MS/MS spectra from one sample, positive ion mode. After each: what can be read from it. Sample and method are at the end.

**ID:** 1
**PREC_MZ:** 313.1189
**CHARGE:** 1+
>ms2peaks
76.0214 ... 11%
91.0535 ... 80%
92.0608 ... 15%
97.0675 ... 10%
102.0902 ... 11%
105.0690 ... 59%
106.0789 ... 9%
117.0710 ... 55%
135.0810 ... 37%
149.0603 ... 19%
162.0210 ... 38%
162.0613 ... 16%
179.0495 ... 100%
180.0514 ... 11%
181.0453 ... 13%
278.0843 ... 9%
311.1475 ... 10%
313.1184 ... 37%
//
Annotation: Ion C14H21N2O4S+, likely [M+H]+ of C14H20N2O4S; structure open. Class: Carboxylic acids and derivatives. (p = 0.95). Retention 2.2 min.
Fragment ions: 76.0214 C2H6NS+; 91.0535 C7H7+; 102.0902 C5H12NO+; 105.0690 C8H9+; 117.0710 C9H9+; 135.0810 C9H11O+; 149.0603 C9H9O2+; 162.0210 C5H8NO3S+; 181.0453 C8H9N2OS+; 278.0843 C14H16NO3S+ (loss of H2O + NH3); 313.1184 precursor

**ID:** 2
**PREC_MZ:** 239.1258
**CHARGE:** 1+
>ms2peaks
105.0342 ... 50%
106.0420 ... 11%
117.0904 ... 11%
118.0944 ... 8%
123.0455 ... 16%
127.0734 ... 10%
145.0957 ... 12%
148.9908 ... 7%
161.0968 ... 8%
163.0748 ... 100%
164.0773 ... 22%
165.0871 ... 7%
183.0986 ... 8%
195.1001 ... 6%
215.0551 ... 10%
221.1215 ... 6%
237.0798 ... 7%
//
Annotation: Ion C13H19O4+, likely [M+H]+ of C13H18O4; structure open. Class: Benzene and substituted derivatives. (p = 0.94). Retention 4.1 min.
Ranked candidates for C13H18O4 [M+H]+: 1-(2-hydroxypropoxy)propan-2-yl benzoate, CC(O)COCC(C)OC(=O)c1ccccc1, p=0.30; 3-(3-hydroxypropoxy)propyl benzoate, O=C(OCCCOCCCO)c1ccccc1, p=0.12; 2-(2-hydroxypropoxy)propyl benzoate, CC(O)COC(C)COC(=O)c1ccccc1, p=0.06; 1-(1-hydroxypropan-2-yloxy)propan-2-yl benzoate, CC(CO)OCC(C)OC(=O)c1ccccc1, p=0.06; 2-(1-hydroxypropan-2-yloxy)propyl benzoate, CC(CO)OC(C)COC(=O)c1ccccc1, p=0.03; not listed, p=0.43
Fragment ions: 105.0342 C7H5O+; 117.0904 C6H13O2+; 123.0455 C7H7O2+; 161.0968 C11H13O+ (loss of C2H6O3); 163.0748 C10H11O2+ (loss of C3H8O2); 195.1001 C11H15O3+ (loss of C2H4O)

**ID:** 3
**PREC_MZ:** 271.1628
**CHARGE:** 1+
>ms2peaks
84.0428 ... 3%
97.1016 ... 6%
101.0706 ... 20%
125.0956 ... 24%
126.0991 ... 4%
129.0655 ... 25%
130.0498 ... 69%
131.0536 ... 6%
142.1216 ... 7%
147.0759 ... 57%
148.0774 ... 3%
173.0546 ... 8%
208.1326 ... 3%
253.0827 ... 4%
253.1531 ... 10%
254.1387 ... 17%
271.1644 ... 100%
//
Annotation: Ion formula C13H23N2O4+; adduct and structure open. Class: Carboxylic acids and derivatives. (p = 1.00). Retention 3.1 min.
Fragment ions: 84.0428 C4H6NO+; 97.1016 C7H13+; 101.0706 C4H9N2O+; 125.0956 C8H13O+; 129.0655 C5H9N2O2+; 130.0498 C5H8NO3+; 142.1216 C8H16NO+; 147.0759 C5H11N2O3+; 173.0546 C6H9N2O4+ (loss of C7H14); 208.1326 C12H18NO2+ (loss of CH5NO2); 253.1531 C13H21N2O3+ (loss of H2O); 254.1387 C13H20NO4+ (loss of NH3); 271.1644 precursor

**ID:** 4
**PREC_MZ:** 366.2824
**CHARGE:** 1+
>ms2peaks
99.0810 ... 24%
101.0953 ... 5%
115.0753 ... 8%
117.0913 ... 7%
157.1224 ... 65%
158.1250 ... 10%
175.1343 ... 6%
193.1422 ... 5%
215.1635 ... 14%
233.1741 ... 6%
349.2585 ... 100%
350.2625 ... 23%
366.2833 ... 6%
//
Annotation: Ion C18H40NO6+, likely [M+NH4]+ of C18H36O6; structure open. (p = 0.98). Retention 4.6 min.
Ranked candidates for C18H36O6 [M+NH4]+: CC1COC(C)COC(C)COC(C)COC(C)COC(C)CO1, p=0.08; 1,5,9,13,17,21-hexaoxacyclotetracosane, C1COCCCOCCCOCCCOCCCOCCCOC1, p=0.04; C=CCOCC(C)OCC(C)OCC(C)OCC(C)OCC(C)O, p=0.03; not listed, p=0.85
Fragment ions: 99.0810 C6H11O+; 101.0953 C6H13O+; 115.0753 C6H11O2+; 117.0913 C6H13O2+; 157.1224 C9H17O2+; 175.1343 C9H19O3+; 193.1422 C9H21O4+; 233.1741 C12H25O4+; 349.2585 C18H37O6+ (loss of NH3); 366.2833 precursor

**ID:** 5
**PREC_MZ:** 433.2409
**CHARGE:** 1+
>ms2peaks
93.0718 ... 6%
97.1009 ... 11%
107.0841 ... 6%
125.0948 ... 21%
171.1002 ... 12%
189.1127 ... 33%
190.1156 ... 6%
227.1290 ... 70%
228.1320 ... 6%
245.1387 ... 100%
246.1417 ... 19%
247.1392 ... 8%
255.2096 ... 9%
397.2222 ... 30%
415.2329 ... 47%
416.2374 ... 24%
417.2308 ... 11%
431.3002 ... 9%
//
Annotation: Tentative composition C21H37O9+. Retention 4.3 min.
Fragment ions: 93.0718 C7H9+; 97.1009 C7H13+; 107.0841 C8H11+; 125.0948 C8H13O+; 171.1002 C9H15O3+; 189.1127 C9H17O4+; 227.1290 C12H19O4+; 245.1387 C12H21O5+; 255.2096 C19H27+; 397.2222 C21H33O7+ (loss of 2 H2O); 415.2329 C21H35O8+ (loss of H2O)

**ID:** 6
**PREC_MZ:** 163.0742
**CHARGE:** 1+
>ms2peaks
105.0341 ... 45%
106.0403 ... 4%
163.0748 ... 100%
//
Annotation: Ion formula C10H11O2+; adduct and structure open. May be an in-source fragment. (p = 1.00). Retention 6.1 min.
Fragment ions: 105.0341 C7H5O+ (loss of C3H6O); 163.0748 precursor

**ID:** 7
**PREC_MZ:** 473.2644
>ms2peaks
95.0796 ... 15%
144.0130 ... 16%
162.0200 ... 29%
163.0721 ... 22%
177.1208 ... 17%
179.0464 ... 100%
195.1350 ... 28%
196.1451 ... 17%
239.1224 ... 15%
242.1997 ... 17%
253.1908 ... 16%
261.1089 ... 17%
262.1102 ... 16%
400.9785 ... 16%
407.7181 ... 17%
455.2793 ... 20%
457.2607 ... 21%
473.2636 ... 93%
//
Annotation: No confident match or formula. Retention 4.1 min.

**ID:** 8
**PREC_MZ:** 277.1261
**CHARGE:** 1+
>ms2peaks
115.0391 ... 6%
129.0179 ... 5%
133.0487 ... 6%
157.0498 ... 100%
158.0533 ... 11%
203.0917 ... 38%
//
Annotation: Triethyl citrate, C12H20O7, [M+H]+, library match (level 2). SMILES C(C(=O)OCC)C(O)(CC(=O)OCC)C(=O)OCC. Class: Organic acids and derivatives > Carboxylic acids and derivatives. Retention 3.8 min.
Fragment ions: 115.0391 C5H7O3+; 129.0179 C5H5O4+; 133.0487 C5H9O4+; 157.0498 C7H9O4+; 203.0917 C9H15O5+ (loss of C3H6O2)

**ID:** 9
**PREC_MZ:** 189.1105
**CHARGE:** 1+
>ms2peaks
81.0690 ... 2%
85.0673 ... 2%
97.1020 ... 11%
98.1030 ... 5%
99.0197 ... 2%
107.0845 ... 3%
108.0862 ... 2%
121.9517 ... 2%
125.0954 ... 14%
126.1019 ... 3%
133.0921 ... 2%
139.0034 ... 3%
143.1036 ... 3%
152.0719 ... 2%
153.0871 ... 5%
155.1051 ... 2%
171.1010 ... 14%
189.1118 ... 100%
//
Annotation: Ion formula C9H17O4+; adduct and structure open. (p = 0.98). Retention 3.1 min.
Ranked candidates for C9H16O4 [M+H]+: Azelaic acid, O=C(O)CCCCCCCC(=O)O, p=0.35; not listed, p=0.65
Fragment ions: 81.0690 C6H9+; 97.1020 C7H13+ (loss of C2H4O4); 107.0845 C8H11+ (loss of CH6O4); 125.0954 C8H13O+ (loss of CH2O2 + H2O); 171.1010 C9H15O3+ (loss of H2O); 189.1118 precursor

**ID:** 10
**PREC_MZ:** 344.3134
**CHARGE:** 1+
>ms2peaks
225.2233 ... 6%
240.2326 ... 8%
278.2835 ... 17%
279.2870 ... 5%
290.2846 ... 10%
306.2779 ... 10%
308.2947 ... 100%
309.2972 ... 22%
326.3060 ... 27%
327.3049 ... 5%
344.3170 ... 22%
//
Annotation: Ion C20H42NO3+, likely [M+H]+ of C20H41NO3; structure open. (p = 0.96). Retention 5.3 min.
Fragment ions: 225.2233 C15H29O+; 240.2326 C15H30NO+; 278.2835 C19H36N+ (loss of CH6O3); 290.2846 C20H36N+ (loss of 3 H2O); 308.2947 C20H38NO+ (loss of 2 H2O); 326.3060 C20H40NO2+ (loss of H2O); 344.3170 precursor

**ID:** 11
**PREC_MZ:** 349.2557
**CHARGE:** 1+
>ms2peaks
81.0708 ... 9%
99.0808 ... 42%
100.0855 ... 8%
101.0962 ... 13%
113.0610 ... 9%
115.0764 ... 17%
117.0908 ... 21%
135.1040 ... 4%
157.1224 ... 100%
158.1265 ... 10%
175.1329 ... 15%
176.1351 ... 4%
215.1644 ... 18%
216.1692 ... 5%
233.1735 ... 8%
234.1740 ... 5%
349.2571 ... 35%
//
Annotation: Ion formula C18H37O6+; adduct and structure open. (p = 0.95). Retention 4.5 min.
Fragment ions: 81.0708 C6H9+; 99.0808 C6H11O+; 101.0962 C6H13O+; 113.0610 C6H9O2+; 115.0764 C6H11O2+; 117.0908 C6H13O2+; 157.1224 C9H17O2+; 175.1329 C9H19O3+; 215.1644 C12H23O3+; 233.1735 C12H25O4+; 349.2571 precursor

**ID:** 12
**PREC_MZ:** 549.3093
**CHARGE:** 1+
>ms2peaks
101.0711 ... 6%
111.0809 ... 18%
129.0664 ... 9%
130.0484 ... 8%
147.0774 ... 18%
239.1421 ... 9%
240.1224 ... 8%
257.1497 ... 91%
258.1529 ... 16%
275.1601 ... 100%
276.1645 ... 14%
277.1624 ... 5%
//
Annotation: Ion formula C24H45N4O10+; adduct and structure open. Class: Carboxylic acids and derivatives. (p = 0.96). Retention 2.0 min.
Fragment ions: 101.0711 C4H9N2O+; 111.0809 C7H11O+; 129.0664 C5H9N2O2+; 147.0774 C5H11N2O3+; 239.1421 C17H19O+; 240.1224 C12H18NO4+; 257.1497 C12H21N2O4+; 275.1601 C12H23N2O5+

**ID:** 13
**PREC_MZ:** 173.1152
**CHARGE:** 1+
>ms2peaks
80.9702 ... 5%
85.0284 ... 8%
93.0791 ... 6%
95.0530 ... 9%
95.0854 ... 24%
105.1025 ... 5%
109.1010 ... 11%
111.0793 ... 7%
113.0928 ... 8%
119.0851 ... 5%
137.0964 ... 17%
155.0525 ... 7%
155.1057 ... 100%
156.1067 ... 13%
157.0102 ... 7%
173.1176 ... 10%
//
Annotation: Ion C9H17O3+, likely [M+H]+ of C9H16O3; structure open. (p = 0.96). Retention 3.7 min.
Ranked candidates for C9H16O3 [M+H]+: Hexacyclonate, O=C(O)CC1(CO)CCCCC1, p=0.24; 6-(2-hydroxybutyl)oxan-2-one, CCC(O)CC1CCCC(=O)O1, p=0.09; FA 9:1+1O, O=CCCCCCCCC(=O)O, p=0.08; 8-oxo-nonanoic acid, CC(=O)CCCCCCC(=O)O, p=0.07; not listed, p=0.52
Fragment ions: 85.0284 C4H5O2+ (loss of C5H12O); 95.0854 C7H11+ (loss of C2H6O3); 109.1010 C8H13+ (loss of CH2O2 + H2O); 111.0793 C7H11O+ (loss of C2H6O2); 119.0851 C9H11+ (loss of 3 H2O); 137.0964 C9H13O+ (loss of 2 H2O); 155.1057 C9H15O2+ (loss of H2O); 173.1176 precursor

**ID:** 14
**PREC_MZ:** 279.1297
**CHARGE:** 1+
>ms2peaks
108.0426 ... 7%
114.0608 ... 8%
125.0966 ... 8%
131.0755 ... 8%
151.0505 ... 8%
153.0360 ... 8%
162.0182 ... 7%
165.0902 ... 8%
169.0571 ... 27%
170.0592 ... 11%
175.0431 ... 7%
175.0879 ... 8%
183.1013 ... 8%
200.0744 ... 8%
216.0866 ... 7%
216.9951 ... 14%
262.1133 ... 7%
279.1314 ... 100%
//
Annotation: Ion C12H20N2NaO4+, likely [M+Na]+ of C12H20N2O4; structure open. Class: Carboxylic acids and derivatives. Another ion of the same compound would help confirm this. (p = 0.92). Retention 2.8 min.
Fragment ions: 125.0966 C8H13O+; 169.0571 C5H10N2NaO3+; 175.0879 C10H11N2O+; 279.1314 precursor

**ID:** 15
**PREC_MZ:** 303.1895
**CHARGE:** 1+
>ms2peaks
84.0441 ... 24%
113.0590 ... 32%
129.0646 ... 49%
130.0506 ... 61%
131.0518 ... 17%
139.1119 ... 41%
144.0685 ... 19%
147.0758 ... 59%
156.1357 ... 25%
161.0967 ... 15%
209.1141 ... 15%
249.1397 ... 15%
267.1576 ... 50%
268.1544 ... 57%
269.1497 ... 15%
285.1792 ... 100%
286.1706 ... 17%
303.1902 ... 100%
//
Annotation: Ion C14H27N2O5+, likely [M+H]+ of C14H26N2O5; structure open. Class: Carboxylic acids and derivatives. (p = 0.97). Retention 3.2 min.
Ranked candidates for C14H26N2O5 [M+H]+: 3-hydroxynonanoyl glutamine, CCCCCCC(O)CC(=O)NC(CCC(N)=O)C(=O)O (in silico), p=0.13; not listed, p=0.87
Fragment ions: 84.0441 C4H6NO+; 113.0590 C6H9O2+; 129.0646 C5H9N2O2+; 130.0506 C5H8NO3+; 139.1119 C9H15O+; 147.0758 C5H11N2O3+; 161.0967 C11H13O+; 209.1141 C7H17N2O5+ (loss of C7H10); 268.1544 C14H22NO4+ (loss of H2O + NH3); 269.1497 C13H21N2O4+ (loss of CH6O); 285.1792 C14H25N2O4+ (loss of H2O); 303.1902 precursor

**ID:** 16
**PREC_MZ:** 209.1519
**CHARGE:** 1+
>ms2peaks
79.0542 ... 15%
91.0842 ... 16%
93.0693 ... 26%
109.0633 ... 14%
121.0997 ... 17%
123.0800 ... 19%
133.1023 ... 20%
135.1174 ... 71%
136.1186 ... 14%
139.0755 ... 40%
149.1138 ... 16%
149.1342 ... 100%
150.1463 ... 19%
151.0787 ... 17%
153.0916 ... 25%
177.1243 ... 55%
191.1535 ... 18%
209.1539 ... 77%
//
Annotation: Ion formula C13H21O2+; adduct and structure open. (p = 0.97). Retention 5.1 min.
Fragment ions: 79.0542 C6H7+; 93.0693 C7H9+; 109.0633 C7H9O+; 121.0997 C9H13+ (loss of C4H8O2); 123.0800 C8H11O+ (loss of C5H10O); 133.1023 C10H13+ (loss of C3H8O2); 135.1174 C10H15+ (loss of C3H6O2); 139.0755 C8H11O2+ (loss of C5H10); 149.1342 C11H17+ (loss of C2H4O2); 153.0916 C9H13O2+ (loss of C4H8); 209.1539 precursor

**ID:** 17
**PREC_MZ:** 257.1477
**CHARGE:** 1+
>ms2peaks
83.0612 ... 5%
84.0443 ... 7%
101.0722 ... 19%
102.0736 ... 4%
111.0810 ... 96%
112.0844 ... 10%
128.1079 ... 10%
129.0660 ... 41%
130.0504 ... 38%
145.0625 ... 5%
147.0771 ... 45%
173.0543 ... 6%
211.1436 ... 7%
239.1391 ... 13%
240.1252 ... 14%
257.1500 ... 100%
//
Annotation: Ion formula C12H21N2O4+; adduct and structure open. (p = 1.00). Retention 2.0 min.
Fragment ions: 83.0612 C4H7N2+; 84.0443 C4H6NO+; 101.0722 C4H9N2O+; 111.0810 C7H11O+; 128.1079 C7H14NO+; 129.0660 C5H9N2O2+; 130.0504 C5H8NO3+; 145.0625 C5H9N2O3+; 147.0771 C5H11N2O3+; 173.0543 C6H9N2O4+ (loss of C6H12); 211.1436 C11H19N2O2+ (loss of CH2O2); 239.1391 C12H19N2O3+ (loss of H2O); 240.1252 C12H18NO4+ (loss of NH3); 257.1500 precursor

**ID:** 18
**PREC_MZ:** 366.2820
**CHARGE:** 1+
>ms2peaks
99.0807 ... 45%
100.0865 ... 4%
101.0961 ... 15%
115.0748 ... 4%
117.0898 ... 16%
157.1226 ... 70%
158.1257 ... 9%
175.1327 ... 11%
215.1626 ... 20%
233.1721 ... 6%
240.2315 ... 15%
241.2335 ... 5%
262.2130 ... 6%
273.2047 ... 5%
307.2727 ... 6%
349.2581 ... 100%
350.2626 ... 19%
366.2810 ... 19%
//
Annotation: Ion C18H40NO6+, likely [M+NH4]+ of C18H36O6; structure open. (p = 0.96). Retention 4.6 min.
Ranked candidates for C18H36O6 [M+NH4]+: CC1COC(C)COC(C)COC(C)COC(C)COC(C)CO1, p=0.08; 1,5,9,13,17,21-hexaoxacyclotetracosane, C1COCCCOCCCOCCCOCCCOCCCOC1, p=0.04; C=CCOCC(C)OCC(C)OCC(C)OCC(C)OCC(C)O, p=0.03; not listed, p=0.85
Fragment ions: 99.0807 C6H11O+; 101.0961 C6H13O+; 115.0748 C6H11O2+; 117.0898 C6H13O2+; 157.1226 C9H17O2+; 175.1327 C9H19O3+; 233.1721 C12H25O4+; 240.2315 C15H30NO+; 273.2047 C15H29O4+ (loss of C3H11NO2); 349.2581 C18H37O6+ (loss of NH3); 366.2810 precursor

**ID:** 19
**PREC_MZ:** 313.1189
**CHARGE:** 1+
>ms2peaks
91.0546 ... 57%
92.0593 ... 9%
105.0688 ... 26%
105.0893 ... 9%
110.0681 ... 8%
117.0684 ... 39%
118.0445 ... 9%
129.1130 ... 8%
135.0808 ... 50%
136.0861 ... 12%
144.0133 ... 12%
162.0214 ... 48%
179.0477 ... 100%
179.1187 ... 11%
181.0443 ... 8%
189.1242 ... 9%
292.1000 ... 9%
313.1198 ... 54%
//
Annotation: Ion C14H21N2O4S+, likely [M+H]+ of C14H20N2O4S; structure open. Class: Carboxylic acids and derivatives. (p = 0.94). Retention 2.2 min.
Fragment ions: 91.0546 C7H7+; 105.0688 C8H9+; 105.0893 C5H13O2+; 117.0684 C9H9+; 135.0808 C9H11O+; 144.0133 C5H6NO2S+; 162.0214 C5H8NO3S+; 179.1187 C10H15N2O+; 181.0443 C8H9N2OS+; 189.1242 C8H17N2O3+; 313.1198 precursor

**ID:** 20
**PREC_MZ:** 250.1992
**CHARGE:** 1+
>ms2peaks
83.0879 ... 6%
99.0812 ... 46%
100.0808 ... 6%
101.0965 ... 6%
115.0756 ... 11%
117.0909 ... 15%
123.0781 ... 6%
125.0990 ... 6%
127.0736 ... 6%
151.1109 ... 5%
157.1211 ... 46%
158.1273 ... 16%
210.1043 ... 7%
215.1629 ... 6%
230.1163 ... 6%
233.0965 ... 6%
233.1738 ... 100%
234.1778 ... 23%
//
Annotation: Ion C12H28NO4+, likely [M+NH4]+ of C12H24O4; structure open. (p = 0.93). Retention 3.6 min.
Fragment ions: 99.0812 C6H11O+; 101.0965 C6H13O+; 115.0756 C6H11O2+; 117.0909 C6H13O2+; 127.0736 C7H11O2+; 151.1109 C10H15O+ (loss of C2H13NO3); 157.1211 C9H17O2+ (loss of C3H11NO2); 215.1629 C12H23O3+ (loss of H2O + NH3); 233.1738 C12H25O4+ (loss of NH3)

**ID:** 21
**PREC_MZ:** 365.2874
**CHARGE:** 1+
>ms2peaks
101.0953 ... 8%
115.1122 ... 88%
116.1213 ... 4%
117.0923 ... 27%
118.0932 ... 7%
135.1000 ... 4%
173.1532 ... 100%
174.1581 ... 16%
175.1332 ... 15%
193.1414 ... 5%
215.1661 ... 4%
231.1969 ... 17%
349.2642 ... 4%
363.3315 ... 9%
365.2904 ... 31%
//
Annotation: Ion C19H41O6+, likely [M+H]+ of C19H40O6; structure open. Class: Organooxygen compounds. (p = 0.97). Retention 5.3 min.
Ranked candidates for C19H40O6 [M+H]+: CC(C)COC(C)COC(C)COC(C)COC(C)COC(C)CO, p=0.09; CCCCOC(C)COC(C)COC(C)COC(C)COC(C)CO, p=0.08; 5,8,11,14-tetramethyl-4,7,10,13,16-pentaoxaicosan-2-ol, CCCCOCC(C)OCC(C)OCC(C)OCC(C)OCC(C)O, p=0.07; not listed, p=0.76
Fragment ions: 101.0953 C6H13O+; 115.1122 C7H15O+; 117.0923 C6H13O2+; 135.1000 C6H15O3+; 173.1532 C10H21O2+; 175.1332 C9H19O3+; 193.1414 C9H21O4+; 231.1969 C13H27O3+; 365.2904 precursor

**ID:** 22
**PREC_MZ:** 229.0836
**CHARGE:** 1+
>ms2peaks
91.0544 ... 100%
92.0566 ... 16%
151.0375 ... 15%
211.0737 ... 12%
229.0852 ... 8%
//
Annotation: Ion C14H13O3+, likely [M+H]+ of C14H12O3; structure open. (p = 0.95). Retention 5.8 min.
Ranked candidates for C14H12O3 [M+H]+: 4-(Benzyloxy)benzoic acid, O=C(O)c1ccc(OCc2ccccc2)cc1, p=0.40; 2-Benzyloxybenzoic acid, O=C(O)c1ccccc1OCc1ccccc1, p=0.15; not listed, p=0.45
Fragment ions: 91.0544 C7H7+; 151.0375 C8H7O3+ (loss of C6H6); 211.0737 C14H11O2+ (loss of H2O); 229.0852 precursor

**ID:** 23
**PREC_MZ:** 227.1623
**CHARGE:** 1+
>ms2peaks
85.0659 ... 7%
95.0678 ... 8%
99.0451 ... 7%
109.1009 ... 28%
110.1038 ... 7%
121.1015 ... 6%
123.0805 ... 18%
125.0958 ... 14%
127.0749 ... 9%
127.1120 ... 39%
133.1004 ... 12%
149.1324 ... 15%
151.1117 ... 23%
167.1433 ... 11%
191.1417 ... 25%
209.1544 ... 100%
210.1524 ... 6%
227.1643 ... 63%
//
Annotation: Ion formula C13H23O3+; adduct and structure open. (p = 1.00). Retention 3.0 min.
Fragment ions: 85.0659 C5H9O+; 99.0451 C5H7O2+; 109.1009 C8H13+; 121.1015 C9H13+; 123.0805 C8H11O+; 125.0958 C8H13O+; 127.0749 C7H11O2+; 127.1120 C8H15O+; 133.1004 C10H13+ (loss of C3H10O3); 149.1324 C11H17+ (loss of C2H6O3); 151.1117 C10H15O+ (loss of C3H8O2); 167.1433 C11H19O+ (loss of C2H4O2); 191.1417 C13H19O+ (loss of 2 H2O); 209.1544 C13H21O2+ (loss of H2O); 227.1643 precursor

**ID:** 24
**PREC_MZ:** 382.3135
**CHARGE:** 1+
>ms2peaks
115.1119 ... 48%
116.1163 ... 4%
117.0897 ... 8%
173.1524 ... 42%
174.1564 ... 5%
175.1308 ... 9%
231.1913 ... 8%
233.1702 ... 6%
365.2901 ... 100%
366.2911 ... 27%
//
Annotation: Ion C19H44NO6+, likely [M+NH4]+ of C19H40O6; structure open. Class: Organooxygen compounds. (p = 0.91). Retention 5.3 min.
Ranked candidates for C19H40O6 [M+NH4]+: 5,8,11,14-tetramethyl-4,7,10,13,16-pentaoxaicosan-2-ol, CCCCOCC(C)OCC(C)OCC(C)OCC(C)OCC(C)O, p=0.47; CCCCOC(C)COC(C)COC(C)COC(C)COC(C)CO, p=0.11; CC(C)COC(C)COC(C)COC(C)COC(C)COC(C)CO, p=0.09; not listed, p=0.33
Fragment ions: 115.1119 C7H15O+; 117.0897 C6H13O2+; 173.1524 C10H21O2+; 365.2901 C19H41O6+ (loss of NH3)

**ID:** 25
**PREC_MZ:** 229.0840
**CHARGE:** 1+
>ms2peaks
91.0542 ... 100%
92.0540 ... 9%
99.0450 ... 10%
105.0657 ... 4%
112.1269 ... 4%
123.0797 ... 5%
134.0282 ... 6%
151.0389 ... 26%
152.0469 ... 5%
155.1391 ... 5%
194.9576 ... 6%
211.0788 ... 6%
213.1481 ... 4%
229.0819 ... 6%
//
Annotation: Ion C14H13O3+, likely [M+H]+ of C14H12O3; structure open. (p = 0.92). Retention 5.9 min.
Ranked candidates for C14H12O3 [M+H]+: 4-(Benzyloxy)benzoic acid, O=C(O)c1ccc(OCc2ccccc2)cc1, p=0.40; 2-Benzyloxybenzoic acid, O=C(O)c1ccccc1OCc1ccccc1, p=0.15; not listed, p=0.45
Fragment ions: 91.0542 C7H7+; 99.0450 C5H7O2+; 151.0389 C8H7O3+ (loss of C6H6)

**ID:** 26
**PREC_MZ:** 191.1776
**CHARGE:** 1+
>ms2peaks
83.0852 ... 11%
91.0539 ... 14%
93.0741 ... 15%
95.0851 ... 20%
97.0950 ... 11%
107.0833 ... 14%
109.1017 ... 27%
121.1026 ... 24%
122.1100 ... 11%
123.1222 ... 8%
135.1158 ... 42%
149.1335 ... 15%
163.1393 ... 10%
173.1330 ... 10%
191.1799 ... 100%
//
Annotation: Ion formula C14H23+; adduct and structure open. (p = 1.00). Retention 6.0 min.
Fragment ions: 83.0852 C6H11+; 91.0539 C7H7+; 95.0851 C7H11+ (loss of C7H12); 109.1017 C8H13+ (loss of C6H10); 121.1026 C9H13+ (loss of C5H10); 135.1158 C10H15+ (loss of C4H8); 149.1335 C11H17+ (loss of C3H6); 191.1799 precursor

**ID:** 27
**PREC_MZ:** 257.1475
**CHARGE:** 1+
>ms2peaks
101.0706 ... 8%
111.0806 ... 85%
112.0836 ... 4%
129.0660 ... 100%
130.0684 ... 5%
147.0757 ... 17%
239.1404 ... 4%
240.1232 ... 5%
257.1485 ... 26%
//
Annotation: Ion C12H21N2O4+, likely [M+H]+ of C12H20N2O4; structure open. Class: Carboxylic acids and derivatives. (p = 0.98). Retention 2.8 min.
Ranked candidates for C12H20N2O4 [M+H]+: N(2)-[(2E)-3-methylhex-2-enoyl]-glutamine, CCCC(C)=CC(=O)NC(CCC(N)=O)C(=O)O, p=0.30; not listed, p=0.70
Fragment ions: 101.0706 C4H9N2O+; 111.0806 C7H11O+; 129.0660 C5H9N2O2+; 147.0757 C5H11N2O3+; 239.1404 C12H19N2O3+ (loss of H2O); 240.1232 C12H18NO4+ (loss of NH3); 257.1485 precursor

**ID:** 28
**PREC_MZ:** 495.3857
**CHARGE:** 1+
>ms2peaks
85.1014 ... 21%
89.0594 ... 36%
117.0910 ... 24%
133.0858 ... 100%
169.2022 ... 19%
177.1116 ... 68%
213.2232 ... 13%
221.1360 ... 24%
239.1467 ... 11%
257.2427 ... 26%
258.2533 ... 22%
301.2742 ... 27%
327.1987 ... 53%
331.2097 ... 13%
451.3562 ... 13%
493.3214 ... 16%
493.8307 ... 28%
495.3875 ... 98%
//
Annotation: Ion C26H55O8+, likely [M+H]+ of C26H54O8; structure open. Class: Organooxygen compounds. (p = 0.92). Retention 6.6 min.
Ranked candidates for C26H54O8 [M+H]+: Dodecylheptaglycol, CCCCCCCCCCCCOCCOCCOCCOCCOCCOCCOCCO, p=0.48; not listed, p=0.52
Fragment ions: 85.1014 C6H13+; 89.0594 C4H9O2+; 117.0910 C6H13O2+; 133.0858 C6H13O3+; 177.1116 C8H17O4+; 213.2232 C14H29O+; 221.1360 C10H21O5+; 239.1467 C10H23O6+; 301.2742 C18H37O3+; 327.1987 C14H31O8+; 495.3875 precursor

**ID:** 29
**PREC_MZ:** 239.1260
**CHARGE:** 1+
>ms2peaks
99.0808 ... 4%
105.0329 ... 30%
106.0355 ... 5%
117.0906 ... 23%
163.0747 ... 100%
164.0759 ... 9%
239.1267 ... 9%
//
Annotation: Ion C13H19O4+, likely [M+H]+ of C13H18O4; structure open. Class: Benzene and substituted derivatives. (p = 0.97). Retention 4.1 min.
Ranked candidates for C13H18O4 [M+H]+: 1-(2-hydroxypropoxy)propan-2-yl benzoate, CC(O)COCC(C)OC(=O)c1ccccc1, p=0.30; 3-(3-hydroxypropoxy)propyl benzoate, O=C(OCCCOCCCO)c1ccccc1, p=0.12; 2-(2-hydroxypropoxy)propyl benzoate, CC(O)COC(C)COC(=O)c1ccccc1, p=0.06; 1-(1-hydroxypropan-2-yloxy)propan-2-yl benzoate, CC(CO)OCC(C)OC(=O)c1ccccc1, p=0.06; 2-(1-hydroxypropan-2-yloxy)propyl benzoate, CC(CO)OC(C)COC(=O)c1ccccc1, p=0.03; not listed, p=0.43
Fragment ions: 99.0808 C6H11O+; 105.0329 C7H5O+; 117.0906 C6H13O2+; 163.0747 C10H11O2+ (loss of C3H8O2); 239.1267 precursor

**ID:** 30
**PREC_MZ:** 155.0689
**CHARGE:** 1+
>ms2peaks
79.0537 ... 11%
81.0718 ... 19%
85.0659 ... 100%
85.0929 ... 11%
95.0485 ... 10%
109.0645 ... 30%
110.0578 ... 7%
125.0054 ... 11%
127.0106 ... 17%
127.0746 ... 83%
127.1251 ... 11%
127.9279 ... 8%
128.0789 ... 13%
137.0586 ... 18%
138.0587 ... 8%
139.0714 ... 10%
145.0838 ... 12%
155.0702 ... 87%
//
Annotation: Ion formula C8H11O3+; adduct and structure open. (p = 1.00). Retention 2.6 min.
Fragment ions: 79.0537 C6H7+ (loss of C2H4O3); 81.0718 C6H9+ (loss of C2H2O3); 85.0659 C5H9O+ (loss of C3H2O2); 95.0485 C6H7O+ (loss of C2H4O2); 109.0645 C7H9O+ (loss of CH2O2); 127.0746 C7H11O2+ (loss of CO); 137.0586 C8H9O2+ (loss of H2O); 155.0702 precursor

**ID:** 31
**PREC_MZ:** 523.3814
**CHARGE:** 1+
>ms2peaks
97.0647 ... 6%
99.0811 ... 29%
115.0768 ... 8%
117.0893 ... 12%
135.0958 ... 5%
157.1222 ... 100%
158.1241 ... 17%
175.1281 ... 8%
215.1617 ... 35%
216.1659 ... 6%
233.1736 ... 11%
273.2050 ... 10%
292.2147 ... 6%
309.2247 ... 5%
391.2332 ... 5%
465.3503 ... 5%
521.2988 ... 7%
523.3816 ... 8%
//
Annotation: Ion C27H55O9+, likely [M+H]+ of C27H54O9; structure open. Class: Organooxygen compounds. (p = 0.91). Retention 5.6 min.
Ranked candidates for C27H54O9 [M+H]+: C=CCOCC(C)OCC(C)OCC(C)OCC(C)OCC(C)OCC(C)OCC(C)OCC(C)O (in silico), p=0.14; C=CCOC(C)COC(C)COC(C)COC(C)COC(C)COC(C)COC(C)COC(C)CO (in silico), p=0.04; not listed, p=0.82
Fragment ions: 97.0647 C6H9O+; 99.0811 C6H11O+; 115.0768 C6H11O2+; 117.0893 C6H13O2+; 157.1222 C9H17O2+; 215.1617 C12H23O3+; 233.1736 C12H25O4+; 273.2050 C15H29O4+; 309.2247 C15H33O6+; 523.3816 precursor

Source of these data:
Sample origin: Homo sapiens
Acquired on: maXis
Sample: material: skin swab, armpit; time: Week 3; clinical group: healthy; method: reverse phase C18, positive ESI, Maxis Impact II
Title: Lululemon clothes study
